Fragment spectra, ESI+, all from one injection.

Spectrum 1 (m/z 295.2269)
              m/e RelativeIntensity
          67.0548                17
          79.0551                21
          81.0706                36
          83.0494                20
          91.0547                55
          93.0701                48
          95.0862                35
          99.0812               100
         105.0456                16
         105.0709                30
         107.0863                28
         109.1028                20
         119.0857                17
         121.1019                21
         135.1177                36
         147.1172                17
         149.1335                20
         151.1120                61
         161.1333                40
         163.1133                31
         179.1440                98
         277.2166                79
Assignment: Likely formula C18H30O3 ([M+H]+, ion C18H31O3+). Estimated probability 0.92. Observed at 9.7 min.
Peak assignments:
277.2166: C18H29O2+ (loss of H2O)
179.1440: C12H19O+ (loss of C6H12O2)
163.1133: C11H15O+ (loss of C7H16O2)
161.1333: C12H17+ (loss of C6H14O3)
151.1120: C10H15O+ (loss of C8H16O2)
149.1335: C11H17+ (loss of C7H14O3)
147.1172: C11H15+ (loss of C7H16O3)
135.1177: C10H15+ (loss of C8H16O3)
121.1019: C9H13+ (loss of C9H18O3)
119.0857: C9H11+ (loss of C9H20O3)
107.0863: C8H11+ (loss of C10H20O3)
105.0709: C8H9+ (loss of C10H22O3)
99.0812: C6H11O+ (loss of C12H20O2)
95.0862: C7H11+
93.0701: C7H9+
91.0547: C7H7+
83.0494: C5H7O+
81.0706: C6H9+
79.0551: C6H7+
67.0548: C5H7+

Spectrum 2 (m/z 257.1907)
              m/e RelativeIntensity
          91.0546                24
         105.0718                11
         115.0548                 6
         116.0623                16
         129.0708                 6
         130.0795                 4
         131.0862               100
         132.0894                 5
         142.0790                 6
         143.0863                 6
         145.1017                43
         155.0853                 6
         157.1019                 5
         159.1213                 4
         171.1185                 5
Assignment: Likely formula C18H24O ([M+H]+, ion C18H25O+). Estimated probability 0.78. Observed at 10.2 min.
Peak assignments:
171.1185: C13H15+ (loss of C5H10O)
157.1019: C12H13+ (loss of C6H12O)
155.0853: C12H11+ (loss of C6H14O)
145.1017: C11H13+ (loss of C7H12O)
143.0863: C11H11+ (loss of C7H14O)
131.0862: C10H11+ (loss of C8H14O)
129.0708: C10H9+ (loss of C8H16O)
116.0623: C9H8+•
115.0548: C9H7+ (loss of C9H18O)
91.0546: C7H7+ (loss of C11H18O)
Candidates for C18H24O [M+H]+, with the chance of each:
Cc1ccc2c(c1)C1(C)CCCC(C)(C=O)C1CC2, p=16%
Cc1ccc2c(c1)CCC1C(C)(C=O)CCCC21C (in silico), p=7%
CC1CCc2c(cc3c(c2CC=O)CCC(C)C3)C1, p=6%
Cc1ccc2c(c1)CCC1C(C)(C)C(=O)CCC21C (in silico), p=3%
other, p=68%

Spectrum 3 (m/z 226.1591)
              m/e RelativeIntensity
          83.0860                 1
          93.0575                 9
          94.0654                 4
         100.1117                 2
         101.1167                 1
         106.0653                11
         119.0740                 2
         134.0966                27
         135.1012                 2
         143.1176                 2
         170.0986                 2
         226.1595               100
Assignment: Ion formula C16H20N+; adduct and structure open. Likely class: Benzene and substituted derivatives. Estimated probability 0.92. Observed at 10.2 min.
Peak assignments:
226.1595: C16H20N+ (precursor)
134.0966: C9H12N+ (loss of C7H8)
106.0653: C7H8N+ (loss of C9H12)
100.1117: C6H14N+ (loss of C10H6)
94.0654: C6H8N+ (loss of C10H12)
93.0575: C6H7N+•
83.0860: C6H11+ (loss of C10H9N)

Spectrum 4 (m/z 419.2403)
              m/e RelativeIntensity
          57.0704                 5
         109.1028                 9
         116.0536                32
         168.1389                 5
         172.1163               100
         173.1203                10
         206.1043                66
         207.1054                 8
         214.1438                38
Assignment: Not annotated. Observed at 10.1 min.

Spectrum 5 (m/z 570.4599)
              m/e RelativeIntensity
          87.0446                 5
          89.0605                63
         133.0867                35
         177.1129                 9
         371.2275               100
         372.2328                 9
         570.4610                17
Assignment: Likely formula C29H60O9 ([M+NH4]+, ion C29H64NO9+). Estimated probability 0.94. Observed at 10.7 min.
Peak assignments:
570.4610: C29H64NO9+ (precursor)
371.2275: C16H35O9+ (loss of C13H29N)
177.1129: C8H17O4+
133.0867: C6H13O3+
89.0605: C4H9O2+
87.0446: C4H7O2+
Candidates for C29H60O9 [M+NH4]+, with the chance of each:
CCCCCCCCCCCC(C)OCCOCCOCCOCCOCCOCCOCCOCCO, p=26%
CCCCCCCCCCCCCOCCOCCOCCOCCOCCOCCOCCOCCO, p=14%
CCCCCCCCCCC(CC)OCCOCCOCCOCCOCCOCCOCCOCCO (in silico), p=4%
CCCCCCC(CCCCCC)OCCOCCOCCOCCOCCOCCOCCOCCO (in silico), p=3%
other, p=53%

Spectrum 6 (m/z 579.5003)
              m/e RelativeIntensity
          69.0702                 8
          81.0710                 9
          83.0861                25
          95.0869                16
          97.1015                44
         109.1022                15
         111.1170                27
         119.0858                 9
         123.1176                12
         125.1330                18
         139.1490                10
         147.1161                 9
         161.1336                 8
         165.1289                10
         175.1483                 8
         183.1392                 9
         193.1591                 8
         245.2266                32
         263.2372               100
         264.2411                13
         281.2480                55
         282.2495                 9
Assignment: Ion formula C36H67O5+; adduct and structure open. Likely class: Fatty Acyls. Estimated probability 0.92. Observed at 9.8 min.
Peak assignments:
281.2480: C18H33O2+
263.2372: C18H31O+
245.2266: C18H29+
193.1591: C13H21O+
183.1392: C11H19O2+
175.1483: C13H19+
165.1289: C11H17O+
161.1336: C12H17+
139.1490: C10H19+
125.1330: C9H17+
123.1176: C9H15+
119.0858: C9H11+
111.1170: C8H15+
109.1022: C8H13+
97.1015: C7H13+
95.0869: C7H11+
83.0861: C6H11+
81.0710: C6H9+
69.0702: C5H9+

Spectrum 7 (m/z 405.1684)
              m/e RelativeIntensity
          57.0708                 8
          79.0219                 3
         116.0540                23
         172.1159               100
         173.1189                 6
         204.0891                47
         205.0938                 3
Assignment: No confident match or formula. Observed at 9.9 min.

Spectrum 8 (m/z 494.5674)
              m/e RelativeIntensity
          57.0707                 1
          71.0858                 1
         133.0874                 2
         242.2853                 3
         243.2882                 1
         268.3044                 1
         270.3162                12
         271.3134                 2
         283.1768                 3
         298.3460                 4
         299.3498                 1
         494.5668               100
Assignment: Ion formula C34H72N+; adduct and structure open. Likely class: Organonitrogen compounds. Estimated probability 0.99. Observed at 11.6 min.
Peak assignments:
494.5668: C34H72N+ (precursor)
270.3162: C18H40N+
242.2853: C16H36N+
71.0858: C5H11+
57.0707: C4H9+

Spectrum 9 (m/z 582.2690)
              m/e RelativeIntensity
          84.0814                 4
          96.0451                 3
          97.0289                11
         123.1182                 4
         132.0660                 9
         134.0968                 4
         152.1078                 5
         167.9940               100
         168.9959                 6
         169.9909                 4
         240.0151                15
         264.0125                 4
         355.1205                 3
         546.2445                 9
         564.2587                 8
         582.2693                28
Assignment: No confident match or formula. Observed at 9.1 min.

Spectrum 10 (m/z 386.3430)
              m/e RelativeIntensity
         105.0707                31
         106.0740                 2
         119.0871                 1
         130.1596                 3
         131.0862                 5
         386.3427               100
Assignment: Ion formula C26H44NO+; adduct and structure open. Estimated probability 1.00. Observed at 11.9 min.
Peak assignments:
386.3427: C26H44NO+ (precursor)
131.0862: C10H11+
130.1596: C8H20N+
119.0871: C9H11+
105.0707: C8H9+

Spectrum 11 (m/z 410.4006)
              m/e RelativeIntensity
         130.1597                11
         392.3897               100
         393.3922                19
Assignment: Ion formula C26H52NO2+; adduct and structure open. Estimated probability 1.00. Observed at 11.5 min.
Peak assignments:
392.3897: C26H50NO+ (loss of H2O)
130.1597: C8H20N+

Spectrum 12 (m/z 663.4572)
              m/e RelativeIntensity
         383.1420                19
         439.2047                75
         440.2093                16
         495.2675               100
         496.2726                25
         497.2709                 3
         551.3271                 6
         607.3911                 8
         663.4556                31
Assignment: Unknown. Observed at 12.1 min.

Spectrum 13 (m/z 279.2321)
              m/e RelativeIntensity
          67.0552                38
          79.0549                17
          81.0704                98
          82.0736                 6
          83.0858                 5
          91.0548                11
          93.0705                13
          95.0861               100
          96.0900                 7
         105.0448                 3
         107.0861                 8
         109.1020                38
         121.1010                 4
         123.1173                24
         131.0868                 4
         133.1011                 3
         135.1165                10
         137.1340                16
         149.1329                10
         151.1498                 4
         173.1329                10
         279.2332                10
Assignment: Ion formula C18H31O2+; adduct and structure open. Likely class: Fatty Acyls. Estimated probability 1.00. Observed at 9.5 min.
Peak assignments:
279.2332: C18H31O2+ (precursor)
151.1498: C11H19+ (loss of C7H12O2)
149.1329: C11H17+ (loss of C7H14O2)
137.1340: C10H17+ (loss of C8H14O2)
135.1165: C10H15+ (loss of C8H16O2)
123.1173: C9H15+ (loss of C9H16O2)
109.1020: C8H13+ (loss of C10H18O2)
107.0861: C8H11+ (loss of C10H20O2)
95.0861: C7H11+ (loss of C11H20O2)
93.0705: C7H9+ (loss of C11H22O2)
91.0548: C7H7+ (loss of C11H24O2)
83.0858: C6H11+ (loss of C12H20O2)
81.0704: C6H9+ (loss of C12H22O2)
79.0549: C6H7+
67.0552: C5H7+

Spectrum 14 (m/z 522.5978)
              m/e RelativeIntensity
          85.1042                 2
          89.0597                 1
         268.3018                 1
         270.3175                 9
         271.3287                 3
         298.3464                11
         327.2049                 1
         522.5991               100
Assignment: Ion formula C36H76N+; adduct and structure open. Likely class: Organonitrogen compounds. Estimated probability 0.97. Observed at 12.3 min.
Peak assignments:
522.5991: C36H76N+ (precursor)
298.3464: C20H44N+
270.3175: C18H40N+
268.3018: C18H38N+

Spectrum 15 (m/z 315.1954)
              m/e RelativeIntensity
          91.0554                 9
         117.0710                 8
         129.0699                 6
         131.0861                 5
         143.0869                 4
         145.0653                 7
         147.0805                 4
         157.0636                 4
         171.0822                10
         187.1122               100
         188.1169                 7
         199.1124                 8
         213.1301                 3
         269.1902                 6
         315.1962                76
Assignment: Neutral formula C20H26O3 ([M+H]+); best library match 1,4a-dimethyl-9-oxo-7-propan-2-yl-3,4,10,10a-tetrahydro-2H-phenanthrene-1-carboxylic acid, SMILES c1c(C(C)C)ccc2c1C(=O)CC1C(C)(C(=O)O)CCCC21C. Belongs to Prenol lipids. Observed at 9.4 min.
Peak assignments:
315.1962: C20H27O3+ (precursor)
269.1902: C19H25O+ (loss of CH2O2)
199.1124: C14H15O+ (loss of C6H12O2)
187.1122: C13H15O+ (loss of C7H12O2)
171.0822: C12H11O+ (loss of C8H16O2)
147.0805: C10H11O+ (loss of C10H16O2)
145.0653: C10H9O+ (loss of C10H18O2)
143.0869: C11H11+ (loss of C9H16O3)
131.0861: C10H11+ (loss of C10H16O3)
129.0699: C10H9+ (loss of C10H18O3)
117.0710: C9H9+ (loss of C11H18O3)
91.0554: C7H7+ benzyl/tropylium

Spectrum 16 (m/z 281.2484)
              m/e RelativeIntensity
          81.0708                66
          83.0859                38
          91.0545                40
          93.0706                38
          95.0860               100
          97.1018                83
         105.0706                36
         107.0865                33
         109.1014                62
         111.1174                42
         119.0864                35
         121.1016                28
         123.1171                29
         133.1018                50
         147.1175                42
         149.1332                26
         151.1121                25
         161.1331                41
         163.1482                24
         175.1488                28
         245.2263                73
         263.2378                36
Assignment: Ion formula C18H33O2+; adduct and structure open. Likely class: Fatty Acyls. Possibly formed in the source. Estimated probability 1.00. Observed at 9.7 min.
Peak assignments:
263.2378: C18H31O+ (loss of H2O)
245.2263: C18H29+ (loss of 2 H2O)
163.1482: C12H19+ (loss of C6H14O2)
151.1121: C10H15O+ (loss of C8H18O)
149.1332: C11H17+ (loss of C7H16O2)
147.1175: C11H15+ (loss of C7H18O2)
133.1018: C10H13+ (loss of C8H20O2)
123.1171: C9H15+ (loss of C9H18O2)
121.1016: C9H13+ (loss of C9H20O2)
119.0864: C9H11+ (loss of C9H22O2)
111.1174: C8H15+ (loss of C10H18O2)
109.1014: C8H13+ (loss of C10H20O2)
107.0865: C8H11+ (loss of C10H22O2)
105.0706: C8H9+ (loss of C10H24O2)
97.1018: C7H13+ (loss of C11H20O2)
95.0860: C7H11+ (loss of C11H22O2)
93.0706: C7H9+ (loss of C11H24O2)
91.0545: C7H7+ (loss of C11H26O2)
83.0859: C6H11+ (loss of C12H22O2)
81.0708: C6H9+

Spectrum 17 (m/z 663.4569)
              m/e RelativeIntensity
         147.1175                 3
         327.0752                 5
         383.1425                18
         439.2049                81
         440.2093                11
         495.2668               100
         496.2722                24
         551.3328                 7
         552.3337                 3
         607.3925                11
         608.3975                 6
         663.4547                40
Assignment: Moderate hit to Tris(2,4-di-tert-butylphenyl)phosphate, CC(C)(C)c1ccc(OP(=O)(Oc2ccc(C(C)(C)C)cc2C(C)(C)C)Oc2ccc(C(C)(C)C)cc2C(C)(C)C)c(C(C)(C)C)c1; C42H63O4P as [M+H]+. The formula is firmer than the structure. Observed at 12.1 min.
Peak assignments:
663.4547: C42H64O4P+ (precursor)
607.3925: C38H56O4P+ (loss of C4H8)
551.3328: C34H48O4P+ (loss of C8H16)
495.2668: C30H40O4P+ (loss of C12H24)
439.2049: C26H32O4P+
383.1425: C22H24O4P+

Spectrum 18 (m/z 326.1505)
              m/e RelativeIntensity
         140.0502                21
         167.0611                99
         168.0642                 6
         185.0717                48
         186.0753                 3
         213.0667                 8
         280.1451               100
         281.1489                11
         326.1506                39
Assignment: Likely formula C18H19N3O3 ([M+H]+, ion C18H20N3O3+). Estimated probability 1.00. Observed at 8.9 min.
Peak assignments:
326.1506: C18H20N3O3+ (precursor)
280.1451: C17H18N3O+ (loss of CH2O2)
213.0667: C12H9N2O2+ (loss of C6H11NO)
185.0717: C11H9N2O+ (loss of C7H11NO2)
167.0611: C11H7N2+ (loss of C7H13NO3)
140.0502: C10H6N+ (loss of C8H14N2O3)
Candidates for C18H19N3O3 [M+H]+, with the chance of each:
CCC(C)C(NC(=O)c1cc2c(cn1)[nH]c1ccccc12)C(=O)O, p=12%
CCC(C)C(NC(=O)c1nccc2c1[nH]c1ccccc12)C(=O)O (in silico), p=9%
CC(C)CC(NC(=O)c1cc2c(cn1)[nH]c1ccccc12)C(=O)O, p=5%
other, p=74%

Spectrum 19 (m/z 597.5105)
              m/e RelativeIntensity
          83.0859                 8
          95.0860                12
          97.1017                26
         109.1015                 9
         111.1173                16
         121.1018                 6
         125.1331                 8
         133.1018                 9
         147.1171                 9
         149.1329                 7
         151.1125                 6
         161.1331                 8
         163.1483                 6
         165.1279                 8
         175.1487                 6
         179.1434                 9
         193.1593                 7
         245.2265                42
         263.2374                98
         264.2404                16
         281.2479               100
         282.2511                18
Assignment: Ion formula C36H69O6+; adduct and structure open. Likely class: Fatty Acyls. Estimated probability 0.99. Observed at 9.8 min.
Peak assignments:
281.2479: C18H33O2+
263.2374: C18H31O+
245.2265: C18H29+
193.1593: C13H21O+
179.1434: C12H19O+
175.1487: C13H19+
165.1279: C11H17O+
163.1483: C12H19+
161.1331: C12H17+
151.1125: C10H15O+
149.1329: C11H17+
147.1171: C11H15+
133.1018: C10H13+
125.1331: C9H17+
121.1018: C9H13+
111.1173: C8H15+
109.1015: C8H13+
97.1017: C7H13+
95.0860: C7H11+
83.0859: C6H11+

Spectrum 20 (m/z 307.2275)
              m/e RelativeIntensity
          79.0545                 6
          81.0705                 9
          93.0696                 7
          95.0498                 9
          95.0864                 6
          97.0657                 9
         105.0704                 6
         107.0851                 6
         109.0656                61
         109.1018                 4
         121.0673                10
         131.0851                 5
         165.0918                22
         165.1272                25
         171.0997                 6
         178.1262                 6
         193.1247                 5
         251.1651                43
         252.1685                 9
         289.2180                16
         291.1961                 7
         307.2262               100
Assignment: Ion formula C19H31O3+; adduct and structure open. Estimated probability 1.00. Observed at 9.4 min.
Peak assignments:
307.2262: C19H31O3+ (precursor)
291.1961: C18H27O3+ (loss of CH4)
289.2180: C19H29O2+ (loss of H2O)
251.1651: C15H23O3+ (loss of C4H8)
165.1272: C11H17O+ (loss of C8H14O2)
165.0918: C10H13O2+ (loss of C9H18O)
131.0851: C10H11+ (loss of C9H20O3)
109.1018: C8H13+ (loss of C11H18O3)
109.0656: C7H9O+ (loss of C12H22O2)
107.0851: C8H11+
105.0704: C8H9+
97.0657: C6H9O+
95.0864: C7H11+
95.0498: C6H7O+
93.0696: C7H9+
81.0705: C6H9+
79.0545: C6H7+

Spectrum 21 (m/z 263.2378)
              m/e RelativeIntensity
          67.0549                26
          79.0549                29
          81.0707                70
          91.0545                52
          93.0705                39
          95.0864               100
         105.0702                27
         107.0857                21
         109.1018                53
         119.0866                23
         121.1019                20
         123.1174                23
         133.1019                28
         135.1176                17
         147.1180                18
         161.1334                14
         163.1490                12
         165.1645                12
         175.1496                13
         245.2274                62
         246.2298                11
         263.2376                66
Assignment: Ion formula C18H31O+; adduct and structure open. Likely class: Fatty Acyls. Possibly formed in the source. Estimated probability 1.00. Possibly an in-source product of scan 16. Observed at 9.8 min.
Peak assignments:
263.2376: C18H31O+ (precursor)
245.2274: C18H29+ (loss of H2O)
175.1496: C13H19+ (loss of C5H12O)
165.1645: C12H21+ (loss of C6H10O)
163.1490: C12H19+ (loss of C6H12O)
161.1334: C12H17+ (loss of C6H14O)
147.1180: C11H15+ (loss of C7H16O)
135.1176: C10H15+ (loss of C8H16O)
133.1019: C10H13+ (loss of C8H18O)
123.1174: C9H15+ (loss of C9H16O)
121.1019: C9H13+ (loss of C9H18O)
119.0866: C9H11+ (loss of C9H20O)
109.1018: C8H13+ (loss of C10H18O)
107.0857: C8H11+ (loss of C10H20O)
105.0702: C8H9+ (loss of C10H22O)
95.0864: C7H11+ (loss of C11H20O)
93.0705: C7H9+ (loss of C11H22O)
91.0545: C7H7+ (loss of C11H24O)
81.0707: C6H9+ (loss of C12H22O)
79.0549: C6H7+ (loss of C12H24O)
67.0549: C5H7+ (loss of C13H24O)

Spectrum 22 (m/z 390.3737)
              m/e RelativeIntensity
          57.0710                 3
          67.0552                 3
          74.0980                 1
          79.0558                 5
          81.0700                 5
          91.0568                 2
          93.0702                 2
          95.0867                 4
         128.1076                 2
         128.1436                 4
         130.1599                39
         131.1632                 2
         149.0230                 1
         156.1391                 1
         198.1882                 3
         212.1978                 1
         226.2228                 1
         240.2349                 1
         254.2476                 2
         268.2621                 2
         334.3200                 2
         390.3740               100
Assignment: Likely formula C26H47NO ([M+H]+, ion C26H48NO+). Estimated probability 0.90. Observed at 11.2 min.
Peak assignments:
390.3740: C26H48NO+ (precursor)
254.2476: C16H32NO+ (loss of C10H16)
130.1599: C8H20N+
128.1436: C8H18N+
128.1076: C7H14NO+
95.0867: C7H11+
93.0702: C7H9+
81.0700: C6H9+
67.0552: C5H7+
57.0710: C4H9+
Candidates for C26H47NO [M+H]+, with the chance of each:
N-octyloctadeca-9,12,15-trienamide, CCC=CCC=CCC=CCCCCCCCC(=O)NCCCCCCCC, p=47%
other, p=53%

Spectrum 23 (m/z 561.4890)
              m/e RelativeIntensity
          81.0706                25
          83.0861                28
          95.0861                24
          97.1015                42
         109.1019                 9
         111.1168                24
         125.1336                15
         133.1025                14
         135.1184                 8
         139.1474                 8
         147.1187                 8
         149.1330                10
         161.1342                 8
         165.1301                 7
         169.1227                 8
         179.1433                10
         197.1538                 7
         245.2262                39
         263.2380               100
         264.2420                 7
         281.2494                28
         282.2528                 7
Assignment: Ion formula C36H65O4+; adduct and structure open. Likely class: Fatty Acyls. Estimated probability 1.00. Observed at 9.9 min.
Peak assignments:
281.2494: C18H33O2+
263.2380: C18H31O+
245.2262: C18H29+
197.1538: C12H21O2+
179.1433: C12H19O+
169.1227: C10H17O2+
161.1342: C12H17+
149.1330: C11H17+
135.1184: C10H15+
133.1025: C10H13+
125.1336: C9H17+
111.1168: C8H15+
109.1019: C8H13+
97.1015: C7H13+
95.0861: C7H11+
83.0861: C6H11+
81.0706: C6H9+

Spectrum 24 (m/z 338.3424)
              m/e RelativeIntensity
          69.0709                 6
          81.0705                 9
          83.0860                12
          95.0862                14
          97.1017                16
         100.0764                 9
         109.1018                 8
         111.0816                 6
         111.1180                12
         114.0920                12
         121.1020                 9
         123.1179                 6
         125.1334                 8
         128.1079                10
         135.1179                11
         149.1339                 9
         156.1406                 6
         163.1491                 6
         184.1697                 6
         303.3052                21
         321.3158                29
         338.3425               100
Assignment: C22H43NO, seen as [M+H]+: FA 22:1 amide. Observed at 12.4 min.
Peak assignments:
338.3425: C22H44NO+ (precursor)
321.3158: C22H41O+ (loss of NH3)
303.3052: C22H39+ (loss of H2O + NH3)
184.1697: C11H22NO+ (loss of C11H22)
163.1491: C12H19+ (loss of C10H25NO)
149.1339: C11H17+ (loss of C11H27NO)
135.1179: C10H15+
128.1079: C7H14NO+
125.1334: C9H17+
123.1179: C9H15+
121.1020: C9H13+
114.0920: C6H12NO+
111.1180: C8H15+
111.0816: C7H11O+
109.1018: C8H13+
100.0764: C5H10NO+
97.1017: C7H13+
95.0862: C7H11+
83.0860: C6H11+
81.0705: C6H9+

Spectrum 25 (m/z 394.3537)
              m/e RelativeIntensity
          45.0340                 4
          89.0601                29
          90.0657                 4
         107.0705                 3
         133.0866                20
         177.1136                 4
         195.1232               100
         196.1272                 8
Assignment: Likely formula C21H44O5 ([M+NH4]+, ion C21H48NO5+). Likely class: Organooxygen compounds. Estimated probability 0.98. Observed at 10.8 min.
Peak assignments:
195.1232: C8H19O5+ (loss of C13H29N)
45.0340: C2H5O+
Candidates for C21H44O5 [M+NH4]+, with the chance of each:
2-[2-[2-(2-tridecoxyethoxy)ethoxy]ethoxy]ethanol, CCCCCCCCCCCCCOCCOCCOCCOCCO, p=13%
2-[2-[2-(2-tridecan-7-yloxyethoxy)ethoxy]ethoxy]ethanol, CCCCCCC(CCCCCC)OCCOCCOCCOCCO, p=6%
CCCCCCCCCCCC(C)OCCOCCOCCOCCO (in silico), p=4%
other, p=77%

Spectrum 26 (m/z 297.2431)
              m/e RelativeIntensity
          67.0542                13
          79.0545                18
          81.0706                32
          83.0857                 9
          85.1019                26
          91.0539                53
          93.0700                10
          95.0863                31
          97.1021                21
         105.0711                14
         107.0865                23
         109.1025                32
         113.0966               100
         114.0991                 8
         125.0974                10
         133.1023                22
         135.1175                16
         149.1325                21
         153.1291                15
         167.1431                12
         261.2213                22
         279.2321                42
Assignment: Ion formula C18H33O3+; adduct and structure open. Likely class: Fatty Acyls. Estimated probability 1.00. Observed at 9.0 min.
Peak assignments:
279.2321: C18H31O2+ (loss of H2O)
261.2213: C18H29O+ (loss of 2 H2O)
167.1431: C11H19O+ (loss of C7H14O2)
149.1325: C11H17+ (loss of C7H16O3)
135.1175: C10H15+ (loss of C8H18O3)
133.1023: C10H13+ (loss of C8H20O3)
125.0974: C8H13O+ (loss of C10H20O2)
113.0966: C7H13O+ (loss of C11H20O2)
109.1025: C8H13+ (loss of C10H20O3)
107.0865: C8H11+ (loss of C10H22O3)
105.0711: C8H9+ (loss of C10H24O3)
97.1021: C7H13+
95.0863: C7H11+
93.0700: C7H9+
91.0539: C7H7+
85.1019: C6H13+
83.0857: C6H11+
81.0706: C6H9+
79.0545: C6H7+
67.0542: C5H7+

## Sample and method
Organism: Streptomyces sp. BRA-346
Mass spectrometer: ESI-qQTOF Impact II
This injection: medium: A1 medium; treatment: no elicitor (control)
Project: Streptomyces sp. BRA-346 ChemicalElicitation
Tags: Marine Bacteria, Chemical Elicitation, Epoxyketone peptides, Proteasome inhibitors, Metabolomics, NP3_MS_Workflow
